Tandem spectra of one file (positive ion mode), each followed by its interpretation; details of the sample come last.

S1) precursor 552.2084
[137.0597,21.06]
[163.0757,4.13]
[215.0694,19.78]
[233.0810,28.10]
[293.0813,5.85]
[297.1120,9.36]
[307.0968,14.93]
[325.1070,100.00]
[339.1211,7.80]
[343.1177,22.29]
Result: Ion C26H34NO12+, likely [M+NH4]+ of C26H30O12; structure open. Estimated probability 0.94. Observed at 297 s.
Candidates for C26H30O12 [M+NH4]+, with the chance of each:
- COc1cc(C2Oc3c(OC)cc(C=CC(=O)OC4OC(CO)C(O)C(O)C4O)cc3C2CO)ccc1O (in silico) (0.06)
- Aegineoside, COc1cc(C2Oc3c(OC)cc(C=CC(=O)O)cc3C2CO)ccc1OC1OC(CO)C(O)C(O)C1O (0.04)
- none of these (0.90)
Peaks:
- 137.0597 C8H9O2+
- 163.0757 C10H11O2+
- 215.0694 C13H11O3+
- 233.0810 C13H13O4+
- 293.0813 C18H13O4+
- 297.1120 C18H17O4+
- 325.1070 C19H17O5+
- 343.1177 C19H19O6+

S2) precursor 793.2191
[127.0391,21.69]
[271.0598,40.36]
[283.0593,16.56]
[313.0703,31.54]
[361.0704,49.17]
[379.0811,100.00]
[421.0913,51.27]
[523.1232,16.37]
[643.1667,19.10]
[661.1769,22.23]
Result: Ion C36H41O20+, likely [M+H]+ of C36H40O20; structure open. Estimated probability 0.96. Observed at 301 s.
Peaks:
- 127.0391 C6H7O3+
- 271.0598 C15H11O5+
- 283.0593 C16H11O5+
- 313.0703 C17H13O6+
- 361.0704 C21H13O6+
- 379.0811 C21H15O7+
- 421.0913 C23H17O8+
- 523.1232 C27H23O11+
- 643.1667 C31H31O15+
- 661.1769 C31H33O16+

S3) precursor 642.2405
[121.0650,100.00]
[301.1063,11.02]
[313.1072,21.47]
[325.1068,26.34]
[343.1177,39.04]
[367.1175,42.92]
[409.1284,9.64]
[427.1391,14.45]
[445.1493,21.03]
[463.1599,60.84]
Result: Ion C29H40NO15+, likely [M+NH4]+ of C29H36O15; structure open. Estimated probability 0.99. Observed at 305 s.
Peaks:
- 121.0650 C8H9O+
- 301.1063 C17H17O5+
- 313.1072 C18H17O5+
- 325.1068 C19H17O5+
- 343.1177 C19H19O6+
- 445.1493 C23H25O9+
- 463.1599 C23H27O10+

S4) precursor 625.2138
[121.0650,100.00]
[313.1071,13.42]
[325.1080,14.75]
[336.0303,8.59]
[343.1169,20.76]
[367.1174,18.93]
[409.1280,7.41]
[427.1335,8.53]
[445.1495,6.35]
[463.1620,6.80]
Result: Ion formula C29H37O15+; adduct and structure open. Estimated probability 0.96. Observed at 306 s.
Peaks:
- 121.0650 C8H9O+
- 313.1071 C18H17O5+
- 325.1080 C19H17O5+
- 343.1169 C19H19O6+
- 367.1174 C21H19O6+
- 445.1495 C23H25O9+
- 463.1620 C23H27O10+

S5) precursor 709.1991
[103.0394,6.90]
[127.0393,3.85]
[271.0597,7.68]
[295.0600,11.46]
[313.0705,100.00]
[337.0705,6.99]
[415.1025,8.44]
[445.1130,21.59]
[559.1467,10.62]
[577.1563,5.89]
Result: Ion C32H37O18+, likely [M+H]+ of C32H36O18; structure open. Class: Flavonoids. Estimated probability 0.99. Observed at 307 s.
Peaks:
- 103.0394 C4H7O3+
- 271.0597 C15H11O5+
- 295.0600 C17H11O5+
- 313.0705 C17H13O6+
- 337.0705 C19H13O6+
- 415.1025 C21H19O9+
- 445.1130 C22H21O10+
- 559.1467 C27H27O13+
- 577.1563 C27H29O14+

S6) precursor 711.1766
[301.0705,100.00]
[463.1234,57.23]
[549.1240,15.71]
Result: Ion C31H35O19+, likely [M+H]+ of C31H34O19; structure open. Class: Flavonoids. Estimated probability 0.96. Observed at 309 s.
Candidates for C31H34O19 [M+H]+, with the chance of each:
- COc1cc(O)c2c(=O)c(OC3OC(COC(=O)CC(=O)O)C(O)C(O)C3O)c(-c3ccc(OC4OC(CO)C(O)C(O)C4O)cc3)oc2c1 (0.44)
- none of these (0.56)
Peaks:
- 301.0705 C16H13O6+
- 463.1234 C22H23O11+
- 549.1240 C25H25O14+

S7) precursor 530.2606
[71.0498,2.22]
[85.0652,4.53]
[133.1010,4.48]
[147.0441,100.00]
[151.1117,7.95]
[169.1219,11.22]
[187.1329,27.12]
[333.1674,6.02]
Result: Ion C25H40NO11+, likely [M+NH4]+ of C25H36O11; structure open. Estimated probability 0.99. Observed at 311 s.
Peaks:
- 85.0652 C5H9O+
- 133.1010 C10H13+
- 147.0441 C9H7O2+
- 151.1117 C10H15O+
- 169.1219 C10H17O2+
- 187.1329 C10H19O3+

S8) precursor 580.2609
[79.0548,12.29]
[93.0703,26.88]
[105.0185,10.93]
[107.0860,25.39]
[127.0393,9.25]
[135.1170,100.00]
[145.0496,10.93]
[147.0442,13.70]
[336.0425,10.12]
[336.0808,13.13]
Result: Ion C25H42NO14+, likely [M+NH4]+ of C25H38O14; structure open. Class: Prenol lipids. Estimated probability 0.97. Observed at 318 s.
Peaks:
- 79.0548 C6H7+
- 93.0703 C7H9+
- 105.0185 C3H5O4+
- 107.0860 C8H11+
- 127.0393 C6H7O3+
- 135.1170 C10H15+
- 145.0496 C6H9O4+
- 147.0442 C9H7O2+
- 336.0425 C7H14NO14+

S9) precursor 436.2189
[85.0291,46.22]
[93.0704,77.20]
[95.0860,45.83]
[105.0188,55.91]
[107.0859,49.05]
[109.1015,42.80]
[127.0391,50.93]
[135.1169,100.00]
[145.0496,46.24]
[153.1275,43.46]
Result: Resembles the [M+NH4]+ spectrum of 2-[(2E)-4-hydroxy-3,7-dimethylocta-2,6-dienoxy]-6-(hydroxymethyl)oxane-3,4,5-triol (CC(C)=CCC(O)C(C)=CCOC1OC(CO)C(O)C(O)C1O, m/z 350.2173); the precursor differs by +C3H2O3. Likely C19H30O10, observed as [M+NH4]+. The scaffold is a hypothesis. Observed at 320 s.
Peaks:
- 85.0291 C4H5O2+
- 93.0704 C7H9+
- 95.0860 C7H11+
- 107.0859 C8H11+
- 109.1015 C8H13+
- 127.0391 C6H7O3+
- 135.1169 C10H15+
- 145.0496 C6H9O4+
- 153.1275 C10H17O+

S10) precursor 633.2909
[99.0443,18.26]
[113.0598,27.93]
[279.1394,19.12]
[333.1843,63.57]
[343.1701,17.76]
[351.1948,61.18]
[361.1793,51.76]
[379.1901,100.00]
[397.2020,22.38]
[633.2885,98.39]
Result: Ion C33H45O12+, likely [M+H]+ of C33H44O12; structure open. Class: Steroids and steroid derivatives. Estimated probability 0.94. Observed at 328 s.
Peaks:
- 99.0443 C5H7O2+
- 113.0598 C6H9O2+
- 279.1394 C19H19O2+
- 333.1843 C23H25O2+
- 343.1701 C24H23O2+
- 351.1948 C23H27O3+
- 361.1793 C24H25O3+
- 379.1901 C24H27O4+
- 397.2020 C24H29O5+
- 633.2885 C33H45O12+ (precursor)

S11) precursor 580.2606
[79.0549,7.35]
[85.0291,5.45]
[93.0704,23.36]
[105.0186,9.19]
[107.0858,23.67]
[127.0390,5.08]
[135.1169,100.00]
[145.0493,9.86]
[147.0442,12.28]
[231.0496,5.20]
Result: Ion C25H42NO14+, likely [M+NH4]+ of C25H38O14; structure open. Class: Prenol lipids. Estimated probability 0.99. Observed at 340 s.
Peaks:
- 79.0549 C6H7+
- 85.0291 C4H5O2+
- 93.0704 C7H9+
- 105.0186 C3H5O4+
- 107.0858 C8H11+
- 127.0390 C6H7O3+
- 135.1169 C10H15+
- 145.0493 C6H9O4+
- 147.0442 C9H7O2+
- 231.0496 C9H11O7+

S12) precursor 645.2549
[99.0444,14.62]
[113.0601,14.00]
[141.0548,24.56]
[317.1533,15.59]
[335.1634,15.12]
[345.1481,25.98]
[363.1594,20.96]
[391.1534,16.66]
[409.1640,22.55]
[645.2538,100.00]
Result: Ion C33H41O13+, likely [M+H]+ of C33H40O13; structure open. Class: Steroids and steroid derivatives. Estimated probability 0.93. Observed at 390 s.
Peaks:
- 99.0444 C5H7O2+
- 113.0601 C6H9O2+
- 141.0548 C7H9O3+
- 317.1533 C22H21O2+
- 335.1634 C22H23O3+
- 345.1481 C23H21O3+
- 363.1594 C23H23O4+
- 391.1534 C24H23O5+
- 409.1640 C24H25O6+
- 645.2538 C33H41O13+ (precursor)

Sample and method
Source: Bowiea volubilis
Acquired on: Orbitrap Fusion
Run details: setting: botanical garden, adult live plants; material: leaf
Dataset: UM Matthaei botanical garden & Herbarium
